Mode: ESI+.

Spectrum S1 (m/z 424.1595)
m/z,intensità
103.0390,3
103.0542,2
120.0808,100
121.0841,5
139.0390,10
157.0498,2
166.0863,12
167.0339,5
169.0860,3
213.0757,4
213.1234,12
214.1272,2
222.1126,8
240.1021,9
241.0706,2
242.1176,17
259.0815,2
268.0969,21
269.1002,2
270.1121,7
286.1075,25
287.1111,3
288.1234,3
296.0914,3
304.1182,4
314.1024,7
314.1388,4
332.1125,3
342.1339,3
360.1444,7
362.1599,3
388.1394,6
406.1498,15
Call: Likely formula C20H25NO9 ([M+H]+, ion C20H26NO9+). Class: Carboxylic acids and derivatives. (p = 0.90). RT 176 s.
Annotated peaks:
m/z 139.0390 C7H7O3+
m/z 166.0863 C9H12NO2+
m/z 167.0339 C8H7O4+
m/z 222.1126 C12H16NO3+
m/z 240.1021 C15H14NO2+
m/z 242.1176 C15H16NO2+
m/z 270.1121 C16H16NO3+
m/z 286.1075 C16H16NO4+
m/z 304.1182 C16H18NO5+
m/z 314.1024 C17H16NO5+
m/z 360.1444 C19H22NO6+
m/z 388.1394 C20H22NO7+
m/z 406.1498 C20H24NO8+

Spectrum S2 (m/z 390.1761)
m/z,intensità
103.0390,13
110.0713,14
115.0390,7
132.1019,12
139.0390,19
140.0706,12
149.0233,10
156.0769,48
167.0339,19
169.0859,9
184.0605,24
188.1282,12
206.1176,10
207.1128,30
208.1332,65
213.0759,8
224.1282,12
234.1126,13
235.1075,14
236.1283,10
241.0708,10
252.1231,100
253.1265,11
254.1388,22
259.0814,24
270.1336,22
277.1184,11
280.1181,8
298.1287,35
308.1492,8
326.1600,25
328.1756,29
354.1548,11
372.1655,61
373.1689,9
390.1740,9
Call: Likely formula C17H27NO9 ([M+H]+, ion C17H28NO9+). Class: Carboxylic acids and derivatives. (p = 0.98). RT 177 s.
Annotated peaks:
m/z 103.0390 C4H7O3+
m/z 115.0390 C5H7O3+
m/z 132.1019 C6H14NO2+
m/z 139.0390 C7H7O3+
m/z 140.0706 C7H10NO2+
m/z 149.0233 C8H5O3+
m/z 167.0339 C8H7O4+
m/z 169.0859 C9H13O3+
m/z 184.0605 C8H10NO4+
m/z 188.1282 C9H18NO3+
m/z 206.1176 C12H16NO2+
m/z 208.1332 C12H18NO2+
m/z 213.0759 C10H13O5+
m/z 224.1282 C12H18NO3+
m/z 236.1283 C13H18NO3+
m/z 241.0708 C11H13O6+
m/z 252.1231 C13H18NO4+
m/z 254.1388 C13H20NO4+
m/z 259.0814 C11H15O7+
m/z 270.1336 C13H20NO5+
m/z 280.1181 C14H18NO5+
m/z 298.1287 C14H20NO6+
m/z 308.1492 C16H22NO5+
m/z 326.1600 C16H24NO6+
m/z 328.1756 C16H26NO6+
m/z 354.1548 C17H24NO7+
m/z 372.1655 C17H26NO8+
m/z 390.1740 C17H28NO9+ (precursor)

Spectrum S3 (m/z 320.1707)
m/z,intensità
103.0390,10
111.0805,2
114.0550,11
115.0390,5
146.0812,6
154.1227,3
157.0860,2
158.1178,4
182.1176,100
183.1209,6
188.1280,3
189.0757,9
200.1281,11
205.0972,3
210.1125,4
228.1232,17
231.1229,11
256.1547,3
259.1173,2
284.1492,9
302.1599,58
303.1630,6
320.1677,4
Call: Likely formula C14H25NO7 ([M+H]+, ion C14H26NO7+). Class: Carboxylic acids and derivatives. (p = 0.98). RT 177 s.
Annotated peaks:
m/z 103.0390 C4H7O3+
m/z 114.0550 C5H8NO2+
m/z 115.0390 C5H7O3+
m/z 146.0812 C6H12NO3+
m/z 158.1178 C8H16NO2+
m/z 182.1176 C10H16NO2+
m/z 189.0757 C8H13O5+
m/z 200.1281 C10H18NO3+
m/z 210.1125 C11H16NO3+
m/z 228.1232 C11H18NO4+
m/z 231.1229 C11H19O5+
m/z 284.1492 C14H22NO5+
m/z 302.1599 C14H24NO6+
m/z 320.1677 C14H26NO7+ (precursor)

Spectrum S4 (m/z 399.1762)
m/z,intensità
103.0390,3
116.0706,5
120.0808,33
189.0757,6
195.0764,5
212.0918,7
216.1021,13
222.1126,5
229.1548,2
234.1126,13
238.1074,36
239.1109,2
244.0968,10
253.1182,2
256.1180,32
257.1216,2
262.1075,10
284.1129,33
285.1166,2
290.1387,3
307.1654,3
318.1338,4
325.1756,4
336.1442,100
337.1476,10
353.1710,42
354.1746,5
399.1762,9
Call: Likely formula C18H26N2O8 ([M+H]+, ion C18H27N2O8+). Class: Carboxylic acids and derivatives. (p = 0.93). RT 178 s.
Annotated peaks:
m/z 116.0706 C5H10NO2+
m/z 189.0757 C8H13O5+
m/z 195.0764 C9H11N2O3+
m/z 212.0918 C10H14NO4+
m/z 216.1021 C13H14NO2+
m/z 222.1126 C12H16NO3+
m/z 234.1126 C13H16NO3+
m/z 238.1074 C12H16NO4+
m/z 256.1180 C12H18NO5+
m/z 262.1075 C14H16NO4+
m/z 284.1129 C13H18NO6+
m/z 325.1756 C16H25N2O5+
m/z 336.1442 C17H22NO6+
m/z 353.1710 C17H25N2O6+
m/z 399.1762 C18H27N2O8+ (precursor)

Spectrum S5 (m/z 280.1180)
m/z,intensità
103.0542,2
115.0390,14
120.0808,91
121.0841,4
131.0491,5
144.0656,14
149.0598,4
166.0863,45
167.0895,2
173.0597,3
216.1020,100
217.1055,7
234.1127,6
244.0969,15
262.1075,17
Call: Likely formula C14H17NO5 ([M+H]+, ion C14H18NO5+). Class: Carboxylic acids and derivatives. (p = 1.00). RT 179 s.
Chance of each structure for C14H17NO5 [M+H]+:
5-[[(1S)-1-carboxy-2-phenylethyl]amino]-5-oxopentanoic acid, O=C(O)CCCC(=O)NC(Cc1ccccc1)C(=O)O: 14%
CC(CC(=O)NC(Cc1ccccc1)C(=O)O)C(=O)O (in silico): 4%
CC(CC(=O)O)C(=O)NC(Cc1ccccc1)C(=O)O (in silico): 4%
other: 78%
Annotated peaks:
m/z 115.0390 C5H7O3+
m/z 131.0491 C9H7O+
m/z 144.0656 C6H10NO3+
m/z 166.0863 C9H12NO2+
m/z 216.1020 C13H14NO2+
m/z 234.1127 C13H16NO3+
m/z 244.0969 C14H14NO3+
m/z 262.1075 C14H16NO4+

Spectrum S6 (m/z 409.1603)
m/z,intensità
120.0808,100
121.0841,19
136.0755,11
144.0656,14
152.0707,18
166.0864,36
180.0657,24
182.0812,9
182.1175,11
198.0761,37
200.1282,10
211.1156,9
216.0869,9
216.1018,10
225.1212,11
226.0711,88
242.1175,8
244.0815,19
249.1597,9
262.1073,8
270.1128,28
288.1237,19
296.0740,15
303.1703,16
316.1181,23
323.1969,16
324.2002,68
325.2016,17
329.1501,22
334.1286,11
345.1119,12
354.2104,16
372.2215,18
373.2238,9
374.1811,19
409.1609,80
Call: Likely formula C19H24N2O8 ([M+H]+, ion C19H25N2O8+). Class: Carboxylic acids and derivatives. (p = 0.93). RT 180 s.
Annotated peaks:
m/z 136.0755 C8H10NO+
m/z 144.0656 C6H10NO3+
m/z 152.0707 C8H10NO2+
m/z 166.0864 C9H12NO2+
m/z 180.0657 C9H10NO3+
m/z 182.0812 C9H12NO3+
m/z 182.1175 C10H16NO2+
m/z 198.0761 C9H12NO4+
m/z 200.1282 C10H18NO3+
m/z 216.0869 C9H14NO5+
m/z 216.1018 C13H14NO2+
m/z 226.0711 C10H12NO5+
m/z 242.1175 C15H16NO2+
m/z 244.0815 C10H14NO6+
m/z 249.1597 C14H21N2O2+
m/z 262.1073 C14H16NO4+
m/z 270.1128 C16H16NO3+
m/z 288.1237 C16H18NO4+
m/z 303.1703 C17H23N2O3+
m/z 316.1181 C17H18NO5+
m/z 329.1501 C18H21N2O4+
m/z 334.1286 C17H20NO6+
m/z 409.1609 C19H25N2O8+ (precursor)

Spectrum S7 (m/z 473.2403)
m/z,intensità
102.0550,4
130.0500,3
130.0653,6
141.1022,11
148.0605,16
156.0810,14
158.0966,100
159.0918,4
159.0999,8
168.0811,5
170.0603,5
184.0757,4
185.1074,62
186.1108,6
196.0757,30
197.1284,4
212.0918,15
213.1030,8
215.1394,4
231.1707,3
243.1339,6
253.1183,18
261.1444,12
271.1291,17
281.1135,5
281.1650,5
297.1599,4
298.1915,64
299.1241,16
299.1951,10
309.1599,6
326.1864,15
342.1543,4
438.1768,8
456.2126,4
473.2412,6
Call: Likely formula C24H32N4O6 ([M+H]+, ion C24H33N4O6+). (p = 0.98). RT 180 s.
Annotated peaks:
m/z 102.0550 C4H8NO2+
m/z 130.0653 C9H8N+
m/z 141.1022 C7H13N2O+
m/z 148.0605 C5H10NO4+
m/z 156.0810 C11H10N+
m/z 158.0966 C11H12N+
m/z 168.0811 C12H10N+
m/z 170.0603 C11H8NO+
m/z 185.1074 C12H13N2+
m/z 196.0757 C13H10NO+
m/z 212.0918 C10H14NO4+
m/z 213.1030 C13H13N2O+
m/z 215.1394 C10H19N2O3+
m/z 243.1339 C11H19N2O4+
m/z 253.1183 C12H17N2O4+
m/z 261.1444 C11H21N2O5+
m/z 271.1291 C12H19N2O5+
m/z 281.1135 C13H17N2O5+
m/z 281.1650 C18H21N2O+
m/z 298.1915 C18H24N3O+
m/z 299.1241 C13H19N2O6+
m/z 309.1599 C19H21N2O2+
m/z 326.1864 C19H24N3O2+
m/z 473.2412 C24H33N4O6+ (precursor)

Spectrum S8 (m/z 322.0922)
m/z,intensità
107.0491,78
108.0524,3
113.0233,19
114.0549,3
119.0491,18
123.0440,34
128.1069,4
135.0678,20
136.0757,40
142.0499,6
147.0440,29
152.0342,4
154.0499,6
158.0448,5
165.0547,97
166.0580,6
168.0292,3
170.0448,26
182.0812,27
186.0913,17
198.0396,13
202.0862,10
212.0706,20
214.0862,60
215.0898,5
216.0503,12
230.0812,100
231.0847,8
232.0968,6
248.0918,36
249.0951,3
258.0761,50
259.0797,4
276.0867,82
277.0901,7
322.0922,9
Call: Ion formula C15H16NO7+; adduct and structure open. Class: Carboxylic acids and derivatives. (p = 1.00). RT 180 s.
Annotated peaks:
m/z 107.0491 C7H7O+
m/z 113.0233 C5H5O3+
m/z 119.0491 C8H7O+
m/z 123.0440 C7H7O2+
m/z 135.0678 C8H9NO+•
m/z 136.0757 C8H10NO+
m/z 142.0499 C6H8NO3+
m/z 147.0440 C9H7O2+
m/z 154.0499 C7H8NO3+
m/z 158.0448 C6H8NO4+
m/z 165.0547 C9H9O3+
m/z 170.0448 C7H8NO4+
m/z 182.0812 C9H12NO3+
m/z 186.0913 C12H12NO+
m/z 198.0396 C8H8NO5+
m/z 202.0862 C12H12NO2+
m/z 212.0706 C13H10NO2+
m/z 214.0862 C13H12NO2+
m/z 216.0503 C8H10NO6+
m/z 230.0812 C13H12NO3+
m/z 232.0968 C13H14NO3+
m/z 248.0918 C13H14NO4+
m/z 258.0761 C14H12NO4+
m/z 276.0867 C14H14NO5+
m/z 322.0922 C15H16NO7+ (precursor)

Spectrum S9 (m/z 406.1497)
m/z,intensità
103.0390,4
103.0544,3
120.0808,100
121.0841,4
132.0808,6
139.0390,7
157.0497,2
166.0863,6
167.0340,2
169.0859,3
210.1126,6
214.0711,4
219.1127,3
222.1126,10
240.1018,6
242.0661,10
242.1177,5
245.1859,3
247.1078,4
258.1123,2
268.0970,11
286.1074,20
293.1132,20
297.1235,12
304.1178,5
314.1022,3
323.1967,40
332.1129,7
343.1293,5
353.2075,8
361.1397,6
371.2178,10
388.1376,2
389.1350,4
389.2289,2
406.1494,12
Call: Ion formula C20H24NO8+; adduct and structure open. Class: Carboxylic acids and derivatives. (p = 0.91). RT 181 s.
Annotated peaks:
m/z 103.0390 C4H7O3+
m/z 132.0808 C9H10N+
m/z 139.0390 C7H7O3+
m/z 166.0863 C9H12NO2+
m/z 210.1126 C11H16NO3+
m/z 222.1126 C12H16NO3+
m/z 240.1018 C15H14NO2+
m/z 242.0661 C10H12NO6+
m/z 242.1177 C15H16NO2+
m/z 268.0970 C16H14NO3+
m/z 286.1074 C16H16NO4+
m/z 304.1178 C16H18NO5+
m/z 332.1129 C17H18NO6+
m/z 406.1494 C20H24NO8+ (precursor)

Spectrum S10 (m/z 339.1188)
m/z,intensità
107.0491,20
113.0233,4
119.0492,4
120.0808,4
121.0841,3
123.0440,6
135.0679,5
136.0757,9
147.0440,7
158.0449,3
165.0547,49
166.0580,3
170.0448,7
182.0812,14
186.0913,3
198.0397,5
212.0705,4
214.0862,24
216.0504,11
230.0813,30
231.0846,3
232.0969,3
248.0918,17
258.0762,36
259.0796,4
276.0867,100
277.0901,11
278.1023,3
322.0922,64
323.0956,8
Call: Ion formula C15H19N2O7+; adduct and structure open. Class: Carboxylic acids and derivatives. (p = 1.00). RT 181 s.
Annotated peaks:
m/z 107.0491 C7H7O+
m/z 123.0440 C7H7O2+
m/z 136.0757 C8H10NO+
m/z 147.0440 C9H7O2+
m/z 165.0547 C9H9O3+
m/z 170.0448 C7H8NO4+
m/z 182.0812 C9H12NO3+
m/z 198.0397 C8H8NO5+
m/z 214.0862 C13H12NO2+
m/z 216.0504 C8H10NO6+
m/z 230.0813 C13H12NO3+
m/z 248.0918 C13H14NO4+
m/z 258.0762 C14H12NO4+
m/z 276.0867 C14H14NO5+
m/z 322.0922 C15H16NO7+

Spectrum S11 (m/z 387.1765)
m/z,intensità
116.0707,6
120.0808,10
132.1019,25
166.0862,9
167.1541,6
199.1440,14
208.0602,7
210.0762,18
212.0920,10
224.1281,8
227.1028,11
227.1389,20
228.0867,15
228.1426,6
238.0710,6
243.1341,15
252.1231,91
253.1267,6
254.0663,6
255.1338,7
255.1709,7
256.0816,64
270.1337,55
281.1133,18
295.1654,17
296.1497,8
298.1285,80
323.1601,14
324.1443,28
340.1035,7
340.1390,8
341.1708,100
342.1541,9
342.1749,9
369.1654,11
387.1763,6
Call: Likely formula C17H26N2O8 ([M+H]+, ion C17H27N2O8+). Class: Carboxylic acids and derivatives. (p = 0.96). RT 181 s.
Annotated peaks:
m/z 116.0707 C5H10NO2+
m/z 132.1019 C6H14NO2+
m/z 166.0862 C9H12NO2+
m/z 167.1541 C10H19N2+
m/z 199.1440 C10H19N2O2+
m/z 208.0602 C10H10NO4+
m/z 210.0762 C10H12NO4+
m/z 212.0920 C10H14NO4+
m/z 224.1281 C12H18NO3+
m/z 227.1028 C10H15N2O4+
m/z 227.1389 C11H19N2O3+
m/z 228.0867 C10H14NO5+
m/z 238.0710 C11H12NO5+
m/z 243.1341 C11H19N2O4+
m/z 252.1231 C13H18NO4+
m/z 254.0663 C11H12NO6+
m/z 255.1338 C12H19N2O4+
m/z 255.1709 C13H23N2O3+
m/z 256.0816 C11H14NO6+
m/z 270.1337 C13H20NO5+
m/z 281.1133 C13H17N2O5+
m/z 295.1654 C15H23N2O4+
m/z 296.1497 C15H22NO5+
m/z 298.1285 C14H20NO6+
m/z 323.1601 C16H23N2O5+
m/z 324.1443 C16H22NO6+
m/z 340.1390 C16H22NO7+
m/z 341.1708 C16H25N2O6+
m/z 342.1541 C16H24NO7+
m/z 369.1654 C17H25N2O7+
m/z 387.1763 C17H27N2O8+ (precursor)

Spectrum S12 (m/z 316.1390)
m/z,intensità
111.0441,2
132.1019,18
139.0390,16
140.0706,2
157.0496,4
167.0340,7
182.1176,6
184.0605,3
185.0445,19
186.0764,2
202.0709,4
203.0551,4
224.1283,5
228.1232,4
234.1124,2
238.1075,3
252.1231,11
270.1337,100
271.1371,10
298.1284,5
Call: Likely formula C14H21NO7 ([M+H]+, ion C14H22NO7+). Class: Carboxylic acids and derivatives. (p = 0.88). RT 183 s.
Annotated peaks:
m/z 132.1019 C6H14NO2+
m/z 139.0390 C7H7O3+
m/z 167.0340 C8H7O4+
m/z 182.1176 C10H16NO2+
m/z 185.0445 C8H9O5+
m/z 203.0551 C8H11O6+
m/z 224.1283 C12H18NO3+
m/z 228.1232 C11H18NO4+
m/z 252.1231 C13H18NO4+
m/z 270.1337 C13H20NO5+
m/z 298.1284 C14H20NO6+

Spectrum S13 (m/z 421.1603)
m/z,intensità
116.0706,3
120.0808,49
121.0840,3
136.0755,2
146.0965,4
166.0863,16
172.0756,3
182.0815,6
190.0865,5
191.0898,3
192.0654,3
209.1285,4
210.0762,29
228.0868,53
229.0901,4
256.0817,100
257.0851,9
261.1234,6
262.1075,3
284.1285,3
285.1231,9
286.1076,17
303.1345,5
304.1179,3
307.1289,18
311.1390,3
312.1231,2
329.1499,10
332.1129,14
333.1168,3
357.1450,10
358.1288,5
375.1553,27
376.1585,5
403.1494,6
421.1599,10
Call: Likely formula C20H24N2O8 ([M+H]+, ion C20H25N2O8+). Class: Carboxylic acids and derivatives. (p = 0.97). RT 183 s.
Annotated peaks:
m/z 166.0863 C9H12NO2+
m/z 182.0815 C9H12NO3+
m/z 190.0865 C11H12NO2+
m/z 209.1285 C11H17N2O2+
m/z 210.0762 C10H12NO4+
m/z 228.0868 C10H14NO5+
m/z 256.0817 C11H14NO6+
m/z 261.1234 C14H17N2O3+
m/z 285.1231 C16H17N2O3+
m/z 286.1076 C16H16NO4+
m/z 303.1345 C16H19N2O4+
m/z 307.1289 C15H19N2O5+
m/z 329.1499 C18H21N2O4+
m/z 332.1129 C17H18NO6+
m/z 357.1450 C19H21N2O5+
m/z 358.1288 C19H20NO6+
m/z 375.1553 C19H23N2O6+
m/z 403.1494 C20H23N2O7+
m/z 421.1599 C20H25N2O8+ (precursor)

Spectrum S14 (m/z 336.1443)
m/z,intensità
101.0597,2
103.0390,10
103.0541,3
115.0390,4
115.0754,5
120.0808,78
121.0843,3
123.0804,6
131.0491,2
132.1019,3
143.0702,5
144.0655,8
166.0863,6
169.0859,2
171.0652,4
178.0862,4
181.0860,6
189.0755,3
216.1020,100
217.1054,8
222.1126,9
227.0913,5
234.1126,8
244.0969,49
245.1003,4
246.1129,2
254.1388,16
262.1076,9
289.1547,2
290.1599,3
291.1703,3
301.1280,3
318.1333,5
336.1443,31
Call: Ion formula C17H22NO6+; adduct and structure open. (p = 0.97). RT 186 s.
Annotated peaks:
m/z 103.0390 C4H7O3+
m/z 115.0754 C6H11O2+
m/z 123.0804 C8H11O+
m/z 143.0702 C7H11O3+
m/z 144.0655 C6H10NO3+
m/z 166.0863 C9H12NO2+
m/z 171.0652 C8H11O4+
m/z 178.0862 C10H12NO2+
m/z 181.0860 C10H13O3+
m/z 216.1020 C13H14NO2+
m/z 222.1126 C12H16NO3+
m/z 227.0913 C11H15O5+
m/z 234.1126 C13H16NO3+
m/z 244.0969 C14H14NO3+
m/z 254.1388 C13H20NO4+
m/z 262.1076 C14H16NO4+
m/z 318.1333 C17H20NO5+
m/z 336.1443 C17H22NO6+ (precursor)

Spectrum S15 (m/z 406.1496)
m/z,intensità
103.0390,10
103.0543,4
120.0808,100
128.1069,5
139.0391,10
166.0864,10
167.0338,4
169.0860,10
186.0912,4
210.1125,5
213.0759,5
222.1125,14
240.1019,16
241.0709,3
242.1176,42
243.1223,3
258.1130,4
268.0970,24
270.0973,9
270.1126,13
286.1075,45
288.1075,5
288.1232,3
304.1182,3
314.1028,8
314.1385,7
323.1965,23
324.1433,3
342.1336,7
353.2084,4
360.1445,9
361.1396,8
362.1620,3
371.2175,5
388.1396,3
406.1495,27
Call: Ion formula C20H24NO8+; adduct and structure open. Class: Carboxylic acids and derivatives. (p = 0.91). RT 186 s.
Annotated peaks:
m/z 103.0390 C4H7O3+
m/z 128.1069 C7H14NO+
m/z 139.0391 C7H7O3+
m/z 166.0864 C9H12NO2+
m/z 167.0338 C8H7O4+
m/z 169.0860 C9H13O3+
m/z 186.0912 C12H12NO+
m/z 210.1125 C11H16NO3+
m/z 213.0759 C10H13O5+
m/z 222.1125 C12H16NO3+
m/z 240.1019 C15H14NO2+
m/z 242.1176 C15H16NO2+
m/z 258.1130 C15H16NO3+
m/z 268.0970 C16H14NO3+
m/z 270.0973 C12H16NO6+
m/z 270.1126 C16H16NO3+
m/z 286.1075 C16H16NO4+
m/z 288.1075 C12H18NO7+
m/z 314.1028 C17H16NO5+
m/z 314.1385 C18H20NO4+
m/z 342.1336 C19H20NO5+
m/z 360.1445 C19H22NO6+
m/z 406.1495 C20H24NO8+ (precursor)

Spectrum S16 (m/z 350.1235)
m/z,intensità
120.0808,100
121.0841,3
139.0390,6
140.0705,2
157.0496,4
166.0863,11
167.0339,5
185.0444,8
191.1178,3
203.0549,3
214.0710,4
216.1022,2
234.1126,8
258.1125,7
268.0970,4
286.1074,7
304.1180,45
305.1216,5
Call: Likely formula C17H19NO7 ([M+H]+, ion C17H20NO7+). Class: Carboxylic acids and derivatives. (p = 0.97). RT 188 s.
Annotated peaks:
m/z 139.0390 C7H7O3+
m/z 166.0863 C9H12NO2+
m/z 167.0339 C8H7O4+
m/z 185.0444 C8H9O5+
m/z 234.1126 C13H16NO3+
m/z 258.1125 C15H16NO3+
m/z 268.0970 C16H14NO3+
m/z 286.1074 C16H16NO4+
m/z 304.1180 C16H18NO5+

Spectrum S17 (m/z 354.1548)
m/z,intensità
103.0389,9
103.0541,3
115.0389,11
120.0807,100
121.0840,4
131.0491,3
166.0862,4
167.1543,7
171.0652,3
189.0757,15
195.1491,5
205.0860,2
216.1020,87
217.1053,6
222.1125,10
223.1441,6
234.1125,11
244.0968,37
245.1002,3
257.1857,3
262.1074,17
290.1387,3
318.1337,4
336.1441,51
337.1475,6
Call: Likely formula C17H23NO7 ([M+H]+, ion C17H24NO7+). Class: Carboxylic acids and derivatives. (p = 1.00). RT 188 s.
Annotated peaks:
m/z 103.0389 C4H7O3+
m/z 115.0389 C5H7O3+
m/z 166.0862 C9H12NO2+
m/z 189.0757 C8H13O5+
m/z 216.1020 C13H14NO2+
m/z 222.1125 C12H16NO3+
m/z 234.1125 C13H16NO3+
m/z 244.0968 C14H14NO3+
m/z 262.1074 C14H16NO4+
m/z 336.1441 C17H22NO6+

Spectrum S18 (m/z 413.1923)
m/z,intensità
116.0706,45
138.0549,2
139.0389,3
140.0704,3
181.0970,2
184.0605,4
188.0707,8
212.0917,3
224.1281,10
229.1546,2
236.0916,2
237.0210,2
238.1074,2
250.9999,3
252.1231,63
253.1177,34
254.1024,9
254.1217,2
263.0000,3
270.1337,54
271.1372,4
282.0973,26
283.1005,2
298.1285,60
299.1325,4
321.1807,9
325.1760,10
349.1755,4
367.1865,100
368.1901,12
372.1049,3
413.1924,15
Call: Likely formula C19H28N2O8 ([M+H]+, ion C19H29N2O8+). Class: Carboxylic acids and derivatives. (p = 0.90). RT 188 s.
Annotated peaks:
m/z 116.0706 C5H10NO2+
m/z 184.0605 C8H10NO4+
m/z 188.0707 C11H10NO2+
m/z 224.1281 C12H18NO3+
m/z 252.1231 C13H18NO4+
m/z 253.1177 C12H17N2O4+
m/z 254.1024 C12H16NO5+
m/z 270.1337 C13H20NO5+
m/z 282.0973 C13H16NO6+
m/z 298.1285 C14H20NO6+
m/z 321.1807 C17H25N2O4+
m/z 325.1760 C16H25N2O5+
m/z 349.1755 C18H25N2O5+
m/z 367.1865 C18H27N2O6+
m/z 413.1924 C19H29N2O8+ (precursor)

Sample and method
Source: Streptomyces sp. BK447
Mass spectrometer: Q Exactive
Method: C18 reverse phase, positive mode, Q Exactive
Material: culture supernatant
Extract: methanol-water (1:1)
Strain: Streptomyces sp. BK447
Medium: R2A
Title: Populus trees 153 microbial isolates
MassIVE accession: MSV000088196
